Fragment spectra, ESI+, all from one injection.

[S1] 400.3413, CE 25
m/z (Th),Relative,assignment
85.029,1000,C4H5O2+
88.076,56,C4H10NO+
100.090,64,
239.236,58,
338.341,576,
341.268,205,C20H37O4+ (C3H9N lost)
382.366,63,
Result: Composition C23H46NO4+; not identified further. Likely class: Fatty Acyls. Confidence 1.00. tR 1.9 min.

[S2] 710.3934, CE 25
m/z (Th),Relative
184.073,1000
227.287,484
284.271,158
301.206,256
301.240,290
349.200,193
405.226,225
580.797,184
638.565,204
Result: Not annotated. tR 2.2 min.

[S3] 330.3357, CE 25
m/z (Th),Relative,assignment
88.076,5,
106.086,10,
312.326,12,C20H42NO+ (H2O lost)
330.336,1000,C20H44NO2+ precursor
Result: Composition C20H44NO2+; not identified further. Confidence 1.00. tR 1.9 min.

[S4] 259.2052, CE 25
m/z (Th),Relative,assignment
85.065,138,C5H9O+
95.086,67,C7H11+
107.086,53,C8H11+
109.065,42,C7H9O+
109.101,81,C8H13+
119.086,209,C9H11+
121.101,58,C9H13+
123.117,162,C9H15+
133.101,102,C10H13+
135.080,125,C9H11O+
145.101,111,C11H13+
147.117,57,C11H15+
157.101,56,C12H13+
159.117,185,C12H15+
161.132,102,C12H17+ (C6H10O lost)
171.116,118,C13H15+ (C5H12O lost)
173.133,61,C13H17+ (C5H10O lost)
175.148,779,C13H19+ (C5H8O lost)
176.156,50,
177.163,45,C13H21+ (C5H6O lost)
185.132,119,C14H17+ (C4H10O lost)
189.163,57,C14H21+ (C4H6O lost)
199.148,47,C15H19+ (C3H8O lost)
201.163,228,C15H21+ (C3H6O lost)
203.143,94,C14H19O+ (C4H8 lost)
215.180,51,C16H23+ (C2H4O lost)
241.194,176,
259.205,1000,C18H27O+ precursor
Result: Composition C18H27O+; not identified further. Likely class: Prenol lipids. Confidence 1.00. tR 2.3 min.

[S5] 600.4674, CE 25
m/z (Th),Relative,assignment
85.102,55,C6H13+
89.060,670,C4H9O2+
104.107,1000,
105.111,184,
133.086,608,C6H13O3+
177.112,229,C8H17O4+
184.073,111,C9H12O4+•
221.138,46,C10H21O5+
301.238,48,C17H33O4+
415.252,152,
559.177,61,
Result: Composition C30H66NO10+; not identified further. Likely class: Organooxygen compounds. Confidence 0.99. tR 1.9 min.

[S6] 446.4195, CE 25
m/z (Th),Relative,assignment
136.076,15,
165.054,9,
182.081,22,
340.357,42,C22H46NO+
384.383,121,C24H50NO2+ (C2H6O2 lost)
428.404,6,
446.419,1000,C26H56NO4+ precursor
Result: Ion formula probably C26H56NO4+. Confidence 0.79. tR 2.4 min.

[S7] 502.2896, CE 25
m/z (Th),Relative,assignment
120.966,47,
200.200,82,
339.288,110,C19H40NaO3+
361.273,103,C21H38NaO3+
441.237,202,C21H39NaO6P+ (C2H7NO lost)
443.253,40,
459.247,1000,C21H41NaO7P+ (C2H5N lost)
502.290,219,C23H46NNaO7P+ precursor
Result: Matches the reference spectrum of LPE 18:1: C23H46NO7P, ion [M+Na]+. Belongs to lysophosphatidylethanolamine. tR 2.2 min.

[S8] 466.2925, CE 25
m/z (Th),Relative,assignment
91.055,144,C7H7+
166.068,51,
269.110,91,
294.279,59,C19H36NO+
299.154,125,
325.273,1000,
Result: Fragments are those of a lysophosphatidylethanolamine. Mass fits LPE 17:1, C22H44NO7P, as [M+H]+. tR 1.9 min.

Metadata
Sample origin: Mus musculus
Mass spectrometer: Thermo Q Exactive Plus Orbitrap
Time: 3 h NAC
Treatment: 24 h fasting then N-acetylcysteine
Genotype: wild type
Material: liver
Method: positive mode, reversed phase C18
Sample: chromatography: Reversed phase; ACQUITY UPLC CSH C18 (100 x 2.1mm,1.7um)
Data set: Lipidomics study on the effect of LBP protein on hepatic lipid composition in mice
